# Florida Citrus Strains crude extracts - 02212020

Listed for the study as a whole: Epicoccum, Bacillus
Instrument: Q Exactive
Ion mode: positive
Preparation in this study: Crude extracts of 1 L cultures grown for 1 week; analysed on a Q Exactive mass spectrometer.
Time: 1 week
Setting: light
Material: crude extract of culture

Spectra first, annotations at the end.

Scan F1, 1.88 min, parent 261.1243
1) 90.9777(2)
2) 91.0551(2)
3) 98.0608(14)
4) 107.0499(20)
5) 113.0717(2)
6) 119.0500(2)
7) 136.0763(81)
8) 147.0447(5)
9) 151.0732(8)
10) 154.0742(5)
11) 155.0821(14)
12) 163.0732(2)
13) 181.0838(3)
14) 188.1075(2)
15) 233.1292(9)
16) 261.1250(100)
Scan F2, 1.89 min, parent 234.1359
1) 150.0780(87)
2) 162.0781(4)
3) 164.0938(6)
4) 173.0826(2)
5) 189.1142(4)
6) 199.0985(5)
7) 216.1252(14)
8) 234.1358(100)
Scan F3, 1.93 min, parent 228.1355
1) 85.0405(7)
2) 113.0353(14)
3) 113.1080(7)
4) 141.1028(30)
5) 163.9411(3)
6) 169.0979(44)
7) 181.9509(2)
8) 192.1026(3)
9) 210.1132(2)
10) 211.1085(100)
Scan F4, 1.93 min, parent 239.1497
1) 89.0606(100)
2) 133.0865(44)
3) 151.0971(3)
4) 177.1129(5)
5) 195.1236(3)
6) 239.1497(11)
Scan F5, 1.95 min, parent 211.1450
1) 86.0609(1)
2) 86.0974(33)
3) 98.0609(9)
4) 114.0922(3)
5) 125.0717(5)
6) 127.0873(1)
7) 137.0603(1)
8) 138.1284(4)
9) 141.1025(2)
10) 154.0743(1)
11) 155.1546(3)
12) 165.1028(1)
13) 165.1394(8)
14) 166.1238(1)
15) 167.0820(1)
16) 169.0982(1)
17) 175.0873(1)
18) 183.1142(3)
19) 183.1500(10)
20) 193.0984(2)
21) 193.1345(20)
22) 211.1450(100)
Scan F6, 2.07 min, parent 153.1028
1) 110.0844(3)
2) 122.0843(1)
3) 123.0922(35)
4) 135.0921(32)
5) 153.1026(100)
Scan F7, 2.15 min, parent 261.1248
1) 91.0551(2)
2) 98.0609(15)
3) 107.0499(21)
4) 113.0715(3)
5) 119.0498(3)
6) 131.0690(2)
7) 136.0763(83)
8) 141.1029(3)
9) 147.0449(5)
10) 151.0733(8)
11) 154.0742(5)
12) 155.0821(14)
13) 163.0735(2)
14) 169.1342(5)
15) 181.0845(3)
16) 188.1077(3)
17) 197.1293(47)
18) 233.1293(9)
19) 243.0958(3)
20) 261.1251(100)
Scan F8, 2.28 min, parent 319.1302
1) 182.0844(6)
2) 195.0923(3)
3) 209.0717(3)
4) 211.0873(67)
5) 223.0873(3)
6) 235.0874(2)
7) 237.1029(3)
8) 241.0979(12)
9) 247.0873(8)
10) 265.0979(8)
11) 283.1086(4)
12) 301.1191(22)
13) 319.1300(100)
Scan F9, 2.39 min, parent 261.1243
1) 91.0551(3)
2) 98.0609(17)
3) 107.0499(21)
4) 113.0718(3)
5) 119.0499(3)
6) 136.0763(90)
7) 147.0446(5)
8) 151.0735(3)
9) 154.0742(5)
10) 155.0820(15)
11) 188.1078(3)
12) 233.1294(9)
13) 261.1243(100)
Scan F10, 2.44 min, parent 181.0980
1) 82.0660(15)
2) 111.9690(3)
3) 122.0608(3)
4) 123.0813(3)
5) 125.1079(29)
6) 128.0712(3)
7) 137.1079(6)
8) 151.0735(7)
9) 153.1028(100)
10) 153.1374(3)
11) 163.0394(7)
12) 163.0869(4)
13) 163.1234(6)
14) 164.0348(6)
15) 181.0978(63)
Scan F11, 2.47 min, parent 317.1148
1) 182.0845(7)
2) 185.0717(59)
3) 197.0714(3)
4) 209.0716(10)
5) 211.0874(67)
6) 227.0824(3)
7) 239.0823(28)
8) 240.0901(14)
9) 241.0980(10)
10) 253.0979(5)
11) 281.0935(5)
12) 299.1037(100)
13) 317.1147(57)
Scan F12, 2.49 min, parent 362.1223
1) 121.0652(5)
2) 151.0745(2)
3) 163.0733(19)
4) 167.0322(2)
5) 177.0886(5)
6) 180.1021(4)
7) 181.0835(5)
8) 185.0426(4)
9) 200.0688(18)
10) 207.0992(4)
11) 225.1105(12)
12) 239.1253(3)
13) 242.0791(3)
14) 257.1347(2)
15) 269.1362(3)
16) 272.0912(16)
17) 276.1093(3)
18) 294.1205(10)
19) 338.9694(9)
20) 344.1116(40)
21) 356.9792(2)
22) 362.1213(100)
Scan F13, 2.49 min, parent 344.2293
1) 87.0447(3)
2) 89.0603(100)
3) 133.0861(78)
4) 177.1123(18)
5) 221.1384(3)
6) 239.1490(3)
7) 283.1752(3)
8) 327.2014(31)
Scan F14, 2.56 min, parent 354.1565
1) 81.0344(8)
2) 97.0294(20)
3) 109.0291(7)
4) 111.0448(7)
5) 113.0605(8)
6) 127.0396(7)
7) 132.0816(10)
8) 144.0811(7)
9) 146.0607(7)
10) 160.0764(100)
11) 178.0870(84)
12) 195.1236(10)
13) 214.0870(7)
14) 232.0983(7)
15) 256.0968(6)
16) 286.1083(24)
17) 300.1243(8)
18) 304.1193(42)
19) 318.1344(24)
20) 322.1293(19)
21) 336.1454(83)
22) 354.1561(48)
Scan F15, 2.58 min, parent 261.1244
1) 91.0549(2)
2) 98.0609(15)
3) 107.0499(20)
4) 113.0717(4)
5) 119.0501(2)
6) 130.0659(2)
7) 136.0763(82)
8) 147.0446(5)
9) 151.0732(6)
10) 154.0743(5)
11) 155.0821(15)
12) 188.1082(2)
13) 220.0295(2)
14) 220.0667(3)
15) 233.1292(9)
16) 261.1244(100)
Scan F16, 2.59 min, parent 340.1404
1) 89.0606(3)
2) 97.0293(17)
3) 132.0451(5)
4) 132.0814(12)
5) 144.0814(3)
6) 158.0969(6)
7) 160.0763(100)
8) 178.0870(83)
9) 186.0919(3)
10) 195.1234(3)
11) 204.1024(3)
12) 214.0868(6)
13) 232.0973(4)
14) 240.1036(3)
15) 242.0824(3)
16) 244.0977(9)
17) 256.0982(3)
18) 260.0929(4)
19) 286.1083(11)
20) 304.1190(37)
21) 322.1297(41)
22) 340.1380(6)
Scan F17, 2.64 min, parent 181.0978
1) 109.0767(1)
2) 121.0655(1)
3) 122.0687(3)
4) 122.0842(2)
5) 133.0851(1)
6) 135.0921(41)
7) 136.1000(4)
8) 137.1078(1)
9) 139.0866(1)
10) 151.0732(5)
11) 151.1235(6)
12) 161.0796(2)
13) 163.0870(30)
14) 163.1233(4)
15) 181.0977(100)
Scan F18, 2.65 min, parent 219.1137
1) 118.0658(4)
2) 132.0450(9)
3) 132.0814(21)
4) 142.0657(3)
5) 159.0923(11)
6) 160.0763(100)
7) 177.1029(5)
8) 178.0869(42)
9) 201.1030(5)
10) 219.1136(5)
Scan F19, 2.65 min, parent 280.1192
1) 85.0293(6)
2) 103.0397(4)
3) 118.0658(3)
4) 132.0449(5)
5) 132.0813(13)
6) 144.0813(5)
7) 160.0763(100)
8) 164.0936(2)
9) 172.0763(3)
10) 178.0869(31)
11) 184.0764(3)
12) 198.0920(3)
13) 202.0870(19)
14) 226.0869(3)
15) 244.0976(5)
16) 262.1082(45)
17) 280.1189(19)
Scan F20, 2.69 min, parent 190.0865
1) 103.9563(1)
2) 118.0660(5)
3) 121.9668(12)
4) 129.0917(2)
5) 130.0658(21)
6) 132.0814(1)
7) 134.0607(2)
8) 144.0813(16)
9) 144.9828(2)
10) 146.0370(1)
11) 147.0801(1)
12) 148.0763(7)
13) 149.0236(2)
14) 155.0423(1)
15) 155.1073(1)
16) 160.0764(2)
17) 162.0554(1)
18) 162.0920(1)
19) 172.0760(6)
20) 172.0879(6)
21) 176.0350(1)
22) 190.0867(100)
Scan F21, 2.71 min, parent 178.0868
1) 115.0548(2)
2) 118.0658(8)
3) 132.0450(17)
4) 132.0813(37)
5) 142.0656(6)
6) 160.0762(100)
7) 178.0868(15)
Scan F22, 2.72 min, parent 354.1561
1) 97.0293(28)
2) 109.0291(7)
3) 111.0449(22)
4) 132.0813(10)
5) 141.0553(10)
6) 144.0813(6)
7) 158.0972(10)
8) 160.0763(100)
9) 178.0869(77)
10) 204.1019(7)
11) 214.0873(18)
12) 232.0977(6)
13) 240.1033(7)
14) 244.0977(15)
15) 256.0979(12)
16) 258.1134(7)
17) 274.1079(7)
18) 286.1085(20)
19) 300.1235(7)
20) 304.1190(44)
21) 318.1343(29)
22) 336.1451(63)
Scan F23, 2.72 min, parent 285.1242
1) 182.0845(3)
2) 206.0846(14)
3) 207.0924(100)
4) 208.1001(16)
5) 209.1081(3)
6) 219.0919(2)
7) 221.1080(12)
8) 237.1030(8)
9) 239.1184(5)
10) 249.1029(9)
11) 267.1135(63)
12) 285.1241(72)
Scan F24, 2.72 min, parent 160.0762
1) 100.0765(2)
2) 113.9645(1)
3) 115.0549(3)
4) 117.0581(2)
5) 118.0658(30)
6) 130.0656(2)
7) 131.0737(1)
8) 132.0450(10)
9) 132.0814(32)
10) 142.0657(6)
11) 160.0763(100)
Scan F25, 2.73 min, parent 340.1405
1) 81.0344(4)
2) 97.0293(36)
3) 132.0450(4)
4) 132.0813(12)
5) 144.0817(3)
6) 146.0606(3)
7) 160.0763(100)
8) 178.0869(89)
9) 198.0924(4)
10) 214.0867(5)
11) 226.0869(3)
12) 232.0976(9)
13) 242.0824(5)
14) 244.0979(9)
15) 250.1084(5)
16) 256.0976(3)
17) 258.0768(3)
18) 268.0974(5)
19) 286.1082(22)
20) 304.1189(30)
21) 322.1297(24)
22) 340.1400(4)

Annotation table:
F1 (261.1243): Tentative: cyclo(tyrosyl-prolyl) (C14H16N2O3, [M+H]+), c1cc(CC2N=C(O)C3CCCN3C2=O)ccc1O, or a close isomer. Class: Organic acids and derivatives / Carboxylic acids and derivatives.
Peak formulas, by exact mass: 261.1250 C14H17N2O3+ (precursor) | 233.1292 C13H17N2O2+ (CO lost) | 188.1075 C12H14NO+ (C2H3NO2 lost) | 155.0821 C7H11N2O2+ | 147.0447 C9H7O2+ | 136.0763 C8H10NO+ | 119.0500 C8H7O+ | 113.0717 C5H9N2O+ | 107.0499 C7H7O+ | 98.0608 C5H8NO+
F2 (234.1359): Likely formula C11H15N5O ([M+H]+, ion C11H16N5O+). Likely class: Imidazopyrimidines.
Peak formulas, by exact mass: 234.1358 C11H16N5O+ (precursor) | 216.1252 C11H14N5+ (H2O lost) | 199.0985 C11H11N4+ (H2O + NH3 lost) | 189.1142 C10H13N4+ (CH3NO lost) | 164.0938 C7H10N5+ (C4H6O lost) | 162.0781 C7H8N5+ (C4H8O lost) | 150.0780 C6H8N5+ (C5H8O lost)
Possible structures for C11H15N5O [M+H]+ (probability): 2-methyl-4-[(9-methylpurin-6-yl)amino]but-2-en-1-ol, CC(=CCNc1ncnc2c1ncn2C)CO, p=30% | 2-methyl-4-[(7-methylpurin-6-yl)amino]but-2-en-1-ol, CC(=CCNc1ncnc2ncn(C)c12)CO, p=4% | CC(=CCNc1ncn(C)c2ncnc1-2)CO (in silico), p=4% | CC(=CCN(C)c1ncnc2nc[nH]c12)CO (in silico), p=3% | not listed, p=59%
F3 (228.1355): Likely formula C10H17N3O3 ([M+H]+, ion C10H18N3O3+). Likely class: Carboxylic acids and derivatives.
Peak formulas, by exact mass: 211.1085 C10H15N2O3+ (NH3 lost) | 169.0979 C8H13N2O2+ (C2H5NO lost) | 141.1028 C7H13N2O+ (C3H5NO2 lost) | 113.1080 C6H13N2+ | 113.0353 C4H5N2O2+ | 85.0405 C3H5N2O+
Possible structures for C10H17N3O3 [M+H]+ (probability): Cordycedipeptide A, CCC(C)C1NC(=O)C(CC(N)=O)NC1=O, p=30% | CC(C)CC1NC(=O)C(CC(N)=O)NC1=O, p=20% | not listed, p=50%
F4 (239.1497): The ion is C10H23O6+. Likely class: Organooxygen compounds. May be an in-source fragment.
Peak formulas, by exact mass: 239.1497 C10H23O6+ (precursor) | 177.1129 C8H17O4+ (C2H6O2 lost) | 133.0865 C6H13O3+ | 89.0606 C4H9O2+
F5 (211.1450): The ion is C11H19N2O2+.
Peak formulas, by exact mass: 211.1450 C11H19N2O2+ (precursor) | 193.1345 C11H17N2O+ (H2O lost) | 183.1500 C10H19N2O+ (CO lost) | 183.1142 C9H15N2O2+ (C2H4 lost) | 167.0820 C8H11N2O2+ (C3H8 lost) | 165.1394 C10H17N2+ (CH2O2 lost) | 155.1546 C9H19N2+ (C2O2 lost) | 141.1025 C7H13N2O+ (C4H6O lost) | 138.1284 C9H16N+ (C2H3NO2 lost) | 125.0717 C6H9N2O+ (C5H10O lost) | 114.0922 C6H12NO+ (C5H7NO lost) | 98.0609 C5H8NO+ | 86.0974 C5H12N+
F6 (153.1028): The ion is C8H13N2O+.
Peak formulas, by exact mass: 153.1026 C8H13N2O+ (precursor) | 135.0921 C8H11N2+ (H2O lost) | 123.0922 C7H11N2+ (CH2O lost)
F7 (261.1248): Tentative: cyclo(tyrosyl-prolyl) (C14H16N2O3, [M+H]+), O=C1C(Cc2ccc(O)cc2)N=C(O)C2CCCN12, or a close isomer. Compound class: Organic acids and derivatives > Carboxylic acids and derivatives.
Peak formulas, by exact mass: 261.1251 C14H17N2O3+ (precursor) | 233.1293 C13H17N2O2+ (CO lost) | 188.1077 C12H14NO+ (C2H3NO2 lost) | 155.0821 C7H11N2O2+ | 147.0449 C9H7O2+ | 136.0763 C8H10NO+ | 119.0498 C8H7O+ | 113.0715 C5H9N2O+ | 107.0499 C7H7O+ | 98.0609 C5H8NO+
F8 (319.1302): Likely formula C16H18N2O5 ([M+H]+, ion C16H19N2O5+).
Peak formulas, by exact mass: 319.1300 C16H19N2O5+ (precursor) | 301.1191 C16H17N2O4+ (H2O lost) | 283.1086 C16H15N2O3+ (2 H2O lost) | 265.0979 C16H13N2O2+ (3 H2O lost) | 247.0873 C16H11N2O+ (H8O4 lost) | 241.0979 C14H13N2O2+ (C2H6O3 lost) | 223.0873 C14H11N2O+ (C2H8O4 lost) | 211.0873 C13H11N2O+ | 209.0717 C13H9N2O+ | 195.0923 C13H11N2+
Possible structures for C16H18N2O5 [M+H]+ (probability): 1-(1H-perimidin-2-yl)pentane-1,2,3,4,5-pentol, OCC(O)C(O)C(O)C(O)C1=Nc2cccc3cccc(c23)N1, p=16% | 1-(9H-pyrido[3,4-b]indol-1-yl)pentane-1,2,3,4,5-pentol, OCC(O)C(O)C(O)C(O)c1nccc2c1[nH]c1ccccc12 (in silico), p=13% | 1-(1H-benzo[f]benzimidazol-2-yl)pentane-1,2,3,4,5-pentol, OCC(O)C(O)C(O)C(O)c1nc2cc3ccccc3cc2[nH]1, p=13% | OCc1cc2c([nH]c3ccccc32)c(C(O)C(O)C(O)CO)n1, p=6% | not listed, p=52%
F9 (261.1243): C14H16N2O3, [M+H]+: cyclo(tyrosyl-prolyl) or an isomer (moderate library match). O=C1C(Cc2ccc(O)cc2)N=C(O)C2CCCN12. Belongs to Carboxylic acids and derivatives.
Peak formulas, by exact mass: 261.1243 C14H17N2O3+ (precursor) | 233.1294 C13H17N2O2+ (CO lost) | 188.1078 C12H14NO+ (C2H3NO2 lost) | 155.0820 C7H11N2O2+ | 147.0446 C9H7O2+ | 136.0763 C8H10NO+ | 119.0499 C8H7O+ | 113.0718 C5H9N2O+ | 107.0499 C7H7O+ | 98.0609 C5H8NO+
F10 (181.0980): The ion is C9H13N2O2+.
Peak formulas, by exact mass: 181.0978 C9H13N2O2+ (precursor) | 153.1028 C8H13N2O+ (CO lost) | 137.1079 C8H13N2+ (CO2 lost) | 125.1079 C7H13N2+ (C2O2 lost) | 82.0660 C5H8N+ (C4H5NO2 lost)
F11 (317.1148): Likely formula C16H16N2O5 ([M+H]+, ion C16H17N2O5+). Likely class: Harmala alkaloids.
Peak formulas, by exact mass: 317.1147 C16H17N2O5+ (precursor) | 299.1037 C16H15N2O4+ (H2O lost) | 281.0935 C16H13N2O3+ (2 H2O lost) | 253.0979 C15H13N2O2+ (CH2O2 + H2O lost) | 241.0980 C14H13N2O2+ (C2H4O3 lost) | 240.0901 C14H12N2O2+• | 239.0823 C14H11N2O2+ (C2H6O3 lost) | 211.0874 C13H11N2O+ | 209.0716 C13H9N2O+ | 185.0717 C11H9N2O+
F12 (362.1223): Likely formula C16H21NO7 ([M+Na]+, ion C16H21NNaO7+). Another ion of the same compound would help confirm this.
Peak formulas, by exact mass: 362.1213 C16H21NNaO7+ (precursor) | 344.1116 C16H19NNaO6+ (H2O lost) | 276.1093 C11H18NO7+ (C5H3Na lost) | 272.0912 C13H15NNaO4+ (C3H6O3 lost) | 242.0791 C12H13NNaO3+ | 225.1105 C10H18NaO4+ | 200.0688 C10H11NNaO2+ | 185.0426 C6H10NaO5+ | 180.1021 C10H14NO2+ | 177.0886 C9H14NaO2+ | 167.0322 C6H8NaO4+ | 163.0733 C8H12NaO2+ | 151.0745 C7H12NaO2+ | 121.0652 C8H9O+
F13 (344.2293): heptaethylene glycol, OCCOCCOCCOCCOCCOCCOCCO; C14H30O8, [M+NH4]+. No standard was run. Likely class: Organooxygen compounds.
Peak formulas, by exact mass: 177.1123 C8H17O4+ (*CCOCCOCCOCCO) | 133.0861 C6H13O3+ (*CCOCCOCCO) | 89.0603 C4H9O2+ (*CCOCCO)
Possible structures for C14H30O8 [M+NH4]+ (probability): heptaethylene glycol, OCCOCCOCCOCCOCCOCCOCCO, p=96% | not listed, p=4%
F14 (354.1565): Likely formula C17H23NO7 ([M+H]+, ion C17H24NO7+).
Peak formulas, by exact mass: 354.1561 C17H24NO7+ (precursor) | 336.1454 C17H22NO6+ (H2O lost) | 322.1293 C16H20NO6+ (CH4O lost) | 318.1344 C17H20NO5+ (2 H2O lost) | 304.1193 C16H18NO5+ (CH6O2 lost) | 300.1243 C17H18NO4+ (3 H2O lost) | 286.1083 C16H16NO4+ (CH8O3 lost) | 232.0983 C13H14NO3+ | 195.1236 C8H19O5+ | 178.0870 C10H12NO2+ | 160.0764 C10H10NO+ | 146.0607 C9H8NO+ | 144.0811 C10H10N+ | 132.0816 C9H10N+ | 127.0396 C6H7O3+ | 113.0605 C6H9O2+ | 111.0448 C6H7O2+ | 109.0291 C6H5O2+ | 97.0294 C5H5O2+ | 81.0344 C5H5O+
F15 (261.1244): C14H16N2O3, [M+H]+: cyclo(tyrosyl-prolyl) or an isomer (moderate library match). O=C1C(Cc2ccc(O)cc2)N=C(O)C2CCCN12. Belongs to Organic acids and derivatives > Carboxylic acids and derivatives.
Peak formulas, by exact mass: 261.1244 C14H17N2O3+ (precursor) | 233.1292 C13H17N2O2+ (CO lost) | 188.1082 C12H14NO+ (C2H3NO2 lost) | 155.0821 C7H11N2O2+ | 147.0446 C9H7O2+ | 136.0763 C8H10NO+ | 119.0501 C8H7O+ | 113.0717 C5H9N2O+ | 107.0499 C7H7O+ | 98.0609 C5H8NO+
F16 (340.1404): Likely formula C16H21NO7 ([M+H]+, ion C16H22NO7+).
Peak formulas, by exact mass: 340.1380 C16H22NO7+ (precursor) | 322.1297 C16H20NO6+ (H2O lost) | 304.1190 C16H18NO5+ (2 H2O lost) | 286.1083 C16H16NO4+ (3 H2O lost) | 244.0977 C14H14NO3+ (C2H8O4 lost) | 214.0868 C13H12NO2+ | 178.0870 C10H12NO2+ | 160.0763 C10H10NO+ | 158.0969 C11H12N+ | 132.0814 C9H10N+ | 132.0451 C8H6NO+ | 97.0293 C5H5O2+
F17 (181.0978): The ion is C9H13N2O2+.
Peak formulas, by exact mass: 181.0977 C9H13N2O2+ (precursor) | 163.0870 C9H11N2O+ (H2O lost) | 136.1000 C8H12N2+• | 135.0921 C8H11N2+ (CH2O2 lost)
F18 (219.1137): The ion is C12H15N2O2+. Likely class: Indoles and derivatives.
Peak formulas, by exact mass: 219.1136 C12H15N2O2+ (precursor) | 201.1030 C12H13N2O+ (H2O lost) | 178.0869 C10H12NO2+ (C2H3N lost) | 177.1029 C10H13N2O+ (C2H2O lost) | 160.0763 C10H10NO+ (C2H5NO lost) | 159.0923 C10H11N2+ (C2H4O2 lost) | 132.0814 C9H10N+ (C3H5NO2 lost) | 132.0450 C8H6NO+ (C4H9NO lost) | 118.0658 C8H8N+
F19 (280.1192): The ion is C14H18NO5+.
Peak formulas, by exact mass: 280.1189 C14H18NO5+ (precursor) | 262.1082 C14H16NO4+ (H2O lost) | 244.0976 C14H14NO3+ (2 H2O lost) | 202.0870 C12H12NO2+ (C2H6O3 lost) | 178.0869 C10H12NO2+ | 160.0763 C10H10NO+ | 144.0813 C10H10N+ | 132.0813 C9H10N+ | 132.0449 C8H6NO+ | 85.0293 C4H5O2+
F20 (190.0865): Likely formula C11H11NO2 ([M+H]+, ion C11H12NO2+).
Peak formulas, by exact mass: 190.0867 C11H12NO2+ (precursor) | 172.0760 C11H10NO+ (H2O lost) | 162.0920 C10H12NO+ (CO lost) | 162.0554 C9H8NO2+ (C2H4 lost) | 160.0764 C10H10NO+ (CH2O lost) | 148.0763 C9H10NO+ (C2H2O lost) | 144.0813 C10H10N+ (CH2O2 lost) | 134.0607 C8H8NO+ (C3H4O lost) | 132.0814 C9H10N+ (C2H2O2 lost) | 130.0658 C9H8N+ (C2H4O2 lost) | 118.0660 C8H8N+ (C3H4O2 lost)
Possible structures for C11H11NO2 [M+H]+ (probability): Indole-3-propionic acid, O=C(O)CCc1c[nH]c2ccccc12, p=7% | Louisianin A, C=CCc1c[nH]c(=O)c2c1C(=O)CC2, p=4% | not listed, p=89%
F21 (178.0868): The ion is C10H12NO2+.
Peak formulas, by exact mass: 178.0868 C10H12NO2+ (precursor) | 160.0762 C10H10NO+ (H2O lost) | 142.0656 C10H8N+ (2 H2O lost) | 132.0813 C9H10N+ (CH2O2 lost) | 132.0450 C8H6NO+ (C2H6O lost) | 118.0658 C8H8N+ (C2H4O2 lost)
F22 (354.1561): Likely formula C17H23NO7 ([M+H]+, ion C17H24NO7+).
Peak formulas, by exact mass: 336.1451 C17H22NO6+ (H2O lost) | 318.1343 C17H20NO5+ (2 H2O lost) | 304.1190 C16H18NO5+ (CH6O2 lost) | 300.1235 C17H18NO4+ (3 H2O lost) | 286.1085 C16H16NO4+ (CH8O3 lost) | 274.1079 C15H16NO4+ (C2H8O3 lost) | 258.1134 C15H16NO3+ (C2H8O4 lost) | 256.0979 C15H14NO3+ (C2H10O4 lost) | 244.0977 C14H14NO3+ | 240.1033 C15H14NO2+ | 232.0977 C13H14NO3+ | 178.0869 C10H12NO2+ | 160.0763 C10H10NO+ | 158.0972 C11H12N+ | 144.0813 C10H10N+ | 141.0553 C7H9O3+ | 132.0813 C9H10N+ | 111.0449 C6H7O2+ | 109.0291 C6H5O2+ | 97.0293 C5H5O2+
F23 (285.1242): Likely formula C16H16N2O3 ([M+H]+, ion C16H17N2O3+).
Peak formulas, by exact mass: 285.1241 C16H17N2O3+ (precursor) | 267.1135 C16H15N2O2+ (H2O lost) | 249.1029 C16H13N2O+ (2 H2O lost) | 239.1184 C15H15N2O+ (CH2O2 lost) | 237.1030 C15H13N2O+ (CH4O2 lost) | 221.1080 C15H13N2+ (CH2O2 + H2O lost) | 208.1001 C14H12N2+• | 207.0924 C14H11N2+ (C2H6O3 lost) | 206.0846 C14H10N2+•
Possible structures for C16H16N2O3 [M+H]+ (probability): 5-(9H-pyrido[3,4-b]indol-1-yl)pent-4-ene-1,2,3-triol, OCC(O)C(O)C=Cc1nccc2c1[nH]c1ccccc12, p=49% | Fusarindole D, O=C(CCC(O)CO)c1nccc2c1[nH]c1ccccc12, p=7% | Fusarindole E, O=C(c1nccc2c1[nH]c1ccccc12)C(O)CCCO, p=5% | 4-benzo[g]quinoxalin-3-ylbutane-1,1,2-triol, OC(O)C(O)CCc1cnc2cc3ccccc3cc2n1, p=4% | not listed, p=35%
F24 (160.0762): The ion is C10H10NO+.
Peak formulas, by exact mass: 160.0763 C10H10NO+ (precursor) | 142.0657 C10H8N+ (H2O lost) | 132.0814 C9H10N+ (CO lost) | 132.0450 C8H6NO+ (C2H4 lost) | 130.0656 C9H8N+ (CH2O lost) | 118.0658 C8H8N+ (C2H2O lost) | 115.0549 C9H7+ (CH3NO lost)
F25 (340.1405): Likely formula C16H21NO7 ([M+H]+, ion C16H22NO7+).
Peak formulas, by exact mass: 340.1400 C16H22NO7+ (precursor) | 322.1297 C16H20NO6+ (H2O lost) | 304.1189 C16H18NO5+ (2 H2O lost) | 286.1082 C16H16NO4+ (3 H2O lost) | 268.0974 C16H14NO3+ (H8O4 lost) | 250.1084 C13H16NO4+ (C3H6O3 lost) | 244.0979 C14H14NO3+ (C2H8O4 lost) | 242.0824 C14H12NO3+ (C2H10O4 lost) | 232.0976 C13H14NO3+ | 214.0867 C13H12NO2+ | 178.0869 C10H12NO2+ | 160.0763 C10H10NO+ | 132.0813 C9H10N+ | 132.0450 C8H6NO+ | 97.0293 C5H5O2+
